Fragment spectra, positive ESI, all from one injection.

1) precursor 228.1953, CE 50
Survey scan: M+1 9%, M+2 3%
strong (>30%): 67.054 [C5H7+] 74.901 95.086 [C7H11+]
Best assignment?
Composition C13H26NO2+; not identified further. Estimated probability 0.92. Retention time: 3.5 min.

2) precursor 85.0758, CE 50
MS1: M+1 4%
strong (>30%): 42.034 [C2H4N+ (C2H5N lost)] 44.049 [C2H6N+ (C2H3N lost)] 85.076 [precursor]
medium (5-30%): 54.938
Best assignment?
Composition C4H9N2+; not identified further. Estimated probability 0.90. Retention time: 3.5 min.

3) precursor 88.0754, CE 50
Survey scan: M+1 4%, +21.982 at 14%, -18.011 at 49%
strong (>30%): 70.065 [C4H8N+ (H2O lost)] 88.076 [precursor]
medium (5-30%): 43.018 [C2H3O+ (C2H7N lost)] 80.082
Annotation?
Composition C4H10NO+; not identified further. Estimated probability 0.93. Retention time: 3.6 min.

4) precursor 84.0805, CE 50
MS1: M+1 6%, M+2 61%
strong (>30%): 42.034 [C2H4N+ (C3H6 lost)]
medium (5-30%): 47.930
Best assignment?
Composition C5H10N+; not identified further. May be an in-source fragment. Estimated probability 0.99. Retention time: 3.6 min.

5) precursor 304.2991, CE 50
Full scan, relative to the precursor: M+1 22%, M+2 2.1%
strong (>30%): 58.065 [C3H8N+] 91.054 [C7H7+] 304.300 [precursor]
medium (5-30%): 212.237 [C14H30N+ (C7H8 lost)]
weak (<5%): 130.824
What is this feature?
[M]+ of C21H38N: Benzododecinium, CCCCCCCCCCCC[N+](C)(C)Cc1ccccc1, or an isomer much like it. Estimated probability 0.97. Retention time: 3.7 min.
Possible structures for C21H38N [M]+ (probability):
  Benzododecinium, CCCCCCCCCCCC[N+](C)(C)Cc1ccccc1, p=0.97
  other, p=0.03

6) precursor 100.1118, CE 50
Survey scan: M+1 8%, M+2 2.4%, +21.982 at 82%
strong (>30%): 83.085 [C6H11+ (NH3 lost)] 100.112 [precursor]
medium (5-30%): 55.054 [C4H7+ (C2H7N lost)]
Which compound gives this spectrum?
Composition C6H14N+; not identified further. Estimated probability 1.00. Retention time: 3.5 min.

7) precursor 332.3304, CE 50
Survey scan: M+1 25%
strong (>30%): 58.065 [C3H8N+] 91.054 [C7H7+] 332.331 [precursor]
medium (5-30%): 240.268 [C16H34N+ (C7H8 lost)]
Identity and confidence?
[M]+ of C23H42N: Benzyl-dimethyl-tetradecylammonium, CCCCCCCCCCCCCC[N+](C)(C)Cc1ccccc1, or an isomer much like it. Estimated probability 0.97. Retention time: 3.6 min.
Possible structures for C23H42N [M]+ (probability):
  Benzyl-dimethyl-tetradecylammonium, CCCCCCCCCCCCCC[N+](C)(C)Cc1ccccc1, p=0.97
  other, p=0.03

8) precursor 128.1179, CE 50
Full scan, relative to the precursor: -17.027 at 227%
strong (>30%): 70.065 [C4H8N+ (C2H6N2 lost)] 111.092 [C6H11N2+ (NH3 lost)]
medium (5-30%): 44.049 [C2H6N+ (C4H8N2 lost)] 55.051 59.060 [C2H7N2+ (C4H7N lost)] 82.065 [C5H8N+ (CH6N2 lost)]
Annotation?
Composition C6H14N3+; not identified further. Estimated probability 1.00. Retention time: 3.7 min.

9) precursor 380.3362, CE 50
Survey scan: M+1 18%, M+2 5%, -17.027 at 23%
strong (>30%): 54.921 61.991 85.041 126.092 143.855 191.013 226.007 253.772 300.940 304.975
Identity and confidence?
Unassigned. Retention time: 3.6 min.

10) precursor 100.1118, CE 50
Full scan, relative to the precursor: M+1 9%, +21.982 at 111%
strong (>30%): 55.054 [C4H7+ (C2H7N lost)] 83.085 [C6H11+ (NH3 lost)] 100.112 [precursor]
Best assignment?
Composition C6H14N+; not identified further. Estimated probability 1.00. Retention time: 3.6 min.

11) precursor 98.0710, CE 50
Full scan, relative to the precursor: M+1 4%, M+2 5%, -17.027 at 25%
strong (>30%): 98.071 [precursor]
medium (5-30%): 57.045 [C2H5N2+ (C2H3N lost)] 81.045 [C4H5N2+ (NH3 lost)] 88.048
Which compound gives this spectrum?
Composition C4H8N3+; not identified further. Estimated probability 0.98. Retention time: 3.6 min.

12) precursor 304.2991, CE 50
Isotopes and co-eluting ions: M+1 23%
strong (>30%): 58.065 [C3H8N+] 91.054 [C7H7+] 304.299 [precursor]
medium (5-30%): 212.237 [C14H30N+ (C7H8 lost)]
What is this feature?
[M]+ of C21H38N: Benzododecinium, CCCCCCCCCCCC[N+](C)(C)Cc1ccccc1, or an isomer much like it. Likely class: Benzene and substituted derivatives. Estimated probability 0.97. Retention time: 3.6 min.
Possible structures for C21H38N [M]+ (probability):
  Benzododecinium, CCCCCCCCCCCC[N+](C)(C)Cc1ccccc1, p=0.97
  other, p=0.03

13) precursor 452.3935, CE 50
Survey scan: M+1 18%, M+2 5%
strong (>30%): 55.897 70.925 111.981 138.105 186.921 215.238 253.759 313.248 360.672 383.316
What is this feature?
No confident match or formula. Retention time: 3.5 min.

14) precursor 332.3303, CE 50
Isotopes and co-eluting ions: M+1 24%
strong (>30%): 58.065 [C3H8N+] 91.054 [C7H7+] 332.331 [precursor]
medium (5-30%): 240.268 [C16H34N+ (C7H8 lost)]
What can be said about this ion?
[M]+ of C23H42N: Benzyl-dimethyl-tetradecylammonium, CCCCCCCCCCCCCC[N+](C)(C)Cc1ccccc1, or an isomer much like it. Estimated probability 0.97. Retention time: 3.5 min.
Possible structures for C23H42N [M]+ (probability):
  Benzyl-dimethyl-tetradecylammonium, CCCCCCCCCCCCCC[N+](C)(C)Cc1ccccc1, p=0.97
  other, p=0.03

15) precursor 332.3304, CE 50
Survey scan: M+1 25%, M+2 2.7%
strong (>30%): 58.065 [C3H8N+] 91.054 [C7H7+] 332.331 [precursor]
medium (5-30%): 240.268 [C16H34N+ (C7H8 lost)]
Which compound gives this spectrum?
[M]+ of C23H42N: Benzyl-dimethyl-tetradecylammonium, CCCCCCCCCCCCCC[N+](C)(C)Cc1ccccc1, or an isomer much like it. Estimated probability 0.97. Retention time: 3.8 min.
Possible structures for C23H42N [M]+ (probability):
  Benzyl-dimethyl-tetradecylammonium, CCCCCCCCCCCCCC[N+](C)(C)Cc1ccccc1, p=0.97
  other, p=0.03

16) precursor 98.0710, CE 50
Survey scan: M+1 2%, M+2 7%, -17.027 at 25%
strong (>30%): 57.045 [C2H5N2+ (C2H3N lost)] 81.045 [C4H5N2+ (NH3 lost)] 98.071 [precursor]
medium (5-30%): 42.034 [C2H4N+ (C2H4N2 lost)] 46.986 54.034 [C3H4N+ (CH4N2 lost)]
Which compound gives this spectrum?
Composition C4H8N3+; not identified further. Estimated probability 1.00. Retention time: 3.7 min.

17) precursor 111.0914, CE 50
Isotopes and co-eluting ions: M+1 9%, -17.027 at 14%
strong (>30%): 111.092 [precursor]
medium (5-30%): 70.065 [C4H8N+ (C2H3N lost)]
weak (<5%): 42.034 [C2H4N+ (C4H7N lost)] 68.052 100.011
Identity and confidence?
Composition C6H11N2+; not identified further. Estimated probability 0.99. Retention time: 3.5 min.

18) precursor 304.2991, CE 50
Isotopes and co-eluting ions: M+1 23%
strong (>30%): 58.065 [C3H8N+] 91.054 [C7H7+] 304.299 [precursor]
medium (5-30%): 212.237 [C14H30N+ (C7H8 lost)]
Annotation?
[M]+ of C21H38N: Benzododecinium, CCCCCCCCCCCC[N+](C)(C)Cc1ccccc1, or an isomer much like it. Estimated probability 0.97. Retention time: 3.6 min.
Possible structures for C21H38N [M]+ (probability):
  Benzododecinium, CCCCCCCCCCCC[N+](C)(C)Cc1ccccc1, p=0.97
  other, p=0.03

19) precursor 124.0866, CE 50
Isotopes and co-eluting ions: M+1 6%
strong (>30%): 42.034 [C2H4N+ (C4H6N2 lost)] 124.087 [precursor]
medium (5-30%): 83.060 [C4H7N2+ (C2H3N lost)]
Which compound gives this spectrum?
Composition C6H10N3+; not identified further. Estimated probability 0.98. Retention time: 3.7 min.

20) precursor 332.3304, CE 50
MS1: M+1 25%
strong (>30%): 58.065 [C3H8N+] 91.054 [C7H7+] 332.331 [precursor]
medium (5-30%): 240.268 [C16H34N+ (C7H8 lost)]
Annotation?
[M]+ of C23H42N: Benzyl-dimethyl-tetradecylammonium, CCCCCCCCCCCCCC[N+](C)(C)Cc1ccccc1, or an isomer much like it. Estimated probability 0.97. Retention time: 3.7 min.
Possible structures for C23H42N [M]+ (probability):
  Benzyl-dimethyl-tetradecylammonium, CCCCCCCCCCCCCC[N+](C)(C)Cc1ccccc1, p=0.97
  other, p=0.03

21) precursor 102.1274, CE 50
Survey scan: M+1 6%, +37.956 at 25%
strong (>30%): 102.128 [precursor]
medium (5-30%): 58.065 [C3H8N+ (C3H8 lost)] 74.096 [C4H12N+ (C2H4 lost)]
Annotation?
Likely formula C6H15N ([M+H]+, ion C6H16N+). Estimated probability 0.91. Retention time: 3.8 min.
Possible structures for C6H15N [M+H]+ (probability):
  Triethylamine, CCN(CC)CC, p=0.45
  other, p=0.55

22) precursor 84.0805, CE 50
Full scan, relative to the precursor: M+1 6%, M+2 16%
strong (>30%): 42.034 [C2H4N+ (C3H6 lost)]
medium (5-30%): 43.037 60.978
Which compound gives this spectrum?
Composition C5H10N+; not identified further. May be an in-source fragment. Estimated probability 1.00. Retention time: 3.7 min.

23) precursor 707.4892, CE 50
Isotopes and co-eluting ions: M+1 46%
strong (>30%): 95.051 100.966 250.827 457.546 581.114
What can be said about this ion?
Not annotated. Retention time: 3.8 min.

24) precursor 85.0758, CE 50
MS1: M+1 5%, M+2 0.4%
strong (>30%): 44.049 [C2H6N+ (C2H3N lost)] 85.076 [precursor]
medium (5-30%): 42.034 [C2H4N+ (C2H5N lost)]
Which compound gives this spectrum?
Composition C4H9N2+; not identified further. Estimated probability 0.98. Retention time: 3.6 min.

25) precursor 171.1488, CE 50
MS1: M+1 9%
strong (>30%): 46.065 [C2H8N+] 55.054 [C4H7+] 72.044 [C3H6NO+ (C6H13N lost)] 89.071 [C3H9N2O+ (C6H10 lost)] 171.150 [precursor]
medium (5-30%): 83.085 [C6H11+ (piece *C1CCCCC1)] 152.040
What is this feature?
Best structure, with high confidence: 3-Cyclohexyl-1,1-dimethylurea, CN(C)C(=O)NC1CCCCC1 (C9H18N2O, [M+H]+). Estimated probability 0.92. Retention time: 3.6 min.
Possible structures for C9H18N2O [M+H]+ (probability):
  3-Cyclohexyl-1,1-dimethylurea, CN(C)C(=O)NC1CCCCC1, p=0.92
  other, p=0.08

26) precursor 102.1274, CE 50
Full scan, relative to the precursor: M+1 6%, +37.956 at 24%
strong (>30%): 102.128 [precursor]
medium (5-30%): 43.057 58.065 [C3H8N+ (C3H8 lost)] 74.096 [C4H12N+ (C2H4 lost)]
What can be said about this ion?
Composition C6H16N+; not identified further. Estimated probability 1.00. Retention time: 3.5 min.

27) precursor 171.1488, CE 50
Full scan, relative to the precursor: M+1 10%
strong (>30%): 46.065 [C2H8N+] 55.054 [C4H7+] 72.044 [C3H6NO+ (C6H13N lost)] 83.085 [C6H11+ (piece *C1CCCCC1)] 89.071 [C3H9N2O+ (C6H10 lost)] 171.150 [precursor]
What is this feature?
Best structure, with high confidence: 3-Cyclohexyl-1,1-dimethylurea, CN(C)C(=O)NC1CCCCC1 (C9H18N2O, [M+H]+). Likely class: Organic carbonic acids and derivatives. Estimated probability 0.92. Retention time: 3.6 min.
Possible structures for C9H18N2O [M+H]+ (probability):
  3-Cyclohexyl-1,1-dimethylurea, CN(C)C(=O)NC1CCCCC1, p=0.92
  other, p=0.08

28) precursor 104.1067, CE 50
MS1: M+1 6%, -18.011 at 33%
strong (>30%): 104.107 [precursor]
medium (5-30%): 58.065 [C3H8N+ dimethyliminium] 60.081 [C3H10N+ protonated trimethylamine]
Which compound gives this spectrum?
Best structure, with high confidence: Choline, C[N+](C)(C)CCO (C5H14NO, [M]+). Likely class: Organonitrogen compounds. Estimated probability 0.93. Retention time: 3.6 min.
Possible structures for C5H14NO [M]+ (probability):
  Choline, C[N+](C)(C)CCO, p=0.93
  other, p=0.07

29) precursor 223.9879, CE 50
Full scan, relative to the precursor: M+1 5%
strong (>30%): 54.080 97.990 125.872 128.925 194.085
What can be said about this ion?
No confident match or formula. Retention time: 3.6 min.

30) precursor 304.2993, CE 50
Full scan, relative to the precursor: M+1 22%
strong (>30%): 58.065 [C3H8N+] 91.054 [C7H7+] 304.300 [precursor]
medium (5-30%): 212.237 [C14H30N+ (C7H8 lost)]
What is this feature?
Composition C21H38N+; not identified further. Estimated probability 1.00. Retention time: 3.8 min.

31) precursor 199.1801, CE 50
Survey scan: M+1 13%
strong (>30%): 74.096 [C4H12N+]
medium (5-30%): 54.985 55.054 [C4H7+] 199.180 [precursor]
What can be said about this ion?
Composition C11H23N2O+; not identified further. Estimated probability 0.94. Retention time: 3.5 min.
Possible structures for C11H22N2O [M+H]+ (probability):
  3-cyclohexyl-1,1-diethylurea, CCN(CC)C(=O)NC1CCCCC1, p=0.18
  2-[[(E)-but-2-enyl]amino]-N,N-diethylpropanamide, CC=CCNC(C)C(=O)N(CC)CC, p=0.05
  other, p=0.77

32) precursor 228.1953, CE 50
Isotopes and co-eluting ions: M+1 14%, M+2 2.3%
strong (>30%): 55.054 [C4H7+] 81.070 [C6H9+] 83.930 95.086 [C7H11+] 101.127 103.892 198.771
Annotation?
Composition C13H26NO2+; not identified further. Estimated probability 0.99. Retention time: 3.6 min.
Possible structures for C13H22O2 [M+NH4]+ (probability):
  Neryl propionate, CCC(=O)OCC=C(C)CCC=C(C)C, p=0.27
  other, p=0.73

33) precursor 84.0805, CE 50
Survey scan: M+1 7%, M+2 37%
strong (>30%): 42.034 [C2H4N+ (C3H6 lost)]
medium (5-30%): 43.037 84.081 [precursor]
What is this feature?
Composition C5H10N+; not identified further. May be an in-source fragment. Estimated probability 0.98. Retention time: 3.5 min.

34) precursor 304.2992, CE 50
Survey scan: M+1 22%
strong (>30%): 58.065 [C3H8N+] 91.054 [C7H7+] 304.299 [precursor]
medium (5-30%): 212.238 [C14H30N+ (C7H8 lost)]
weak (<5%): 52.999 62.041
What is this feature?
Composition C21H38N+; not identified further. Estimated probability 1.00. Retention time: 3.5 min.

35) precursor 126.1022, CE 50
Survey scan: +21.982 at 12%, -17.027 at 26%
strong (>30%): 42.034 [C2H4N+ (C4H8N2 lost)] 44.049 [C2H6N+ (C4H6N2 lost)] 59.060 [C2H7N2+ (C4H5N lost)] 60.050 68.049 [C4H6N+ (C2H6N2 lost)] 126.102 [precursor]
What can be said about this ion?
Likely formula C6H11N3 ([M+H]+, ion C6H12N3+). Estimated probability 0.96. Retention time: 3.5 min.

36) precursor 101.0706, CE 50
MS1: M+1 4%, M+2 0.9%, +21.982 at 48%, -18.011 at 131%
strong (>30%): 59.060 [C2H7N2+ (C2H2O lost)]
medium (5-30%): 60.044 [C2H6NO+ (C2H3N lost)] 88.970 101.071 [precursor]
Annotation?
Composition C4H9N2O+; not identified further. Estimated probability 0.98. Retention time: 3.7 min.

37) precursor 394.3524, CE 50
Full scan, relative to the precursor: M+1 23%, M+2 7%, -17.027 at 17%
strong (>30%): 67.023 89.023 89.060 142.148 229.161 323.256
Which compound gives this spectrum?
No confident match or formula. Retention time: 3.7 min.

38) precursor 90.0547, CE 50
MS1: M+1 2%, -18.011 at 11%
strong (>30%): 44.049 [C2H6N+ (CH2O2 lost)]
medium (5-30%): 66.895 72.081
Best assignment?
Composition C3H8NO2+; not identified further. Estimated probability 0.97. Retention time: 3.5 min.

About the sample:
Instrument: Thermo Orbitrap Exploris 240
Run type: blank
Study: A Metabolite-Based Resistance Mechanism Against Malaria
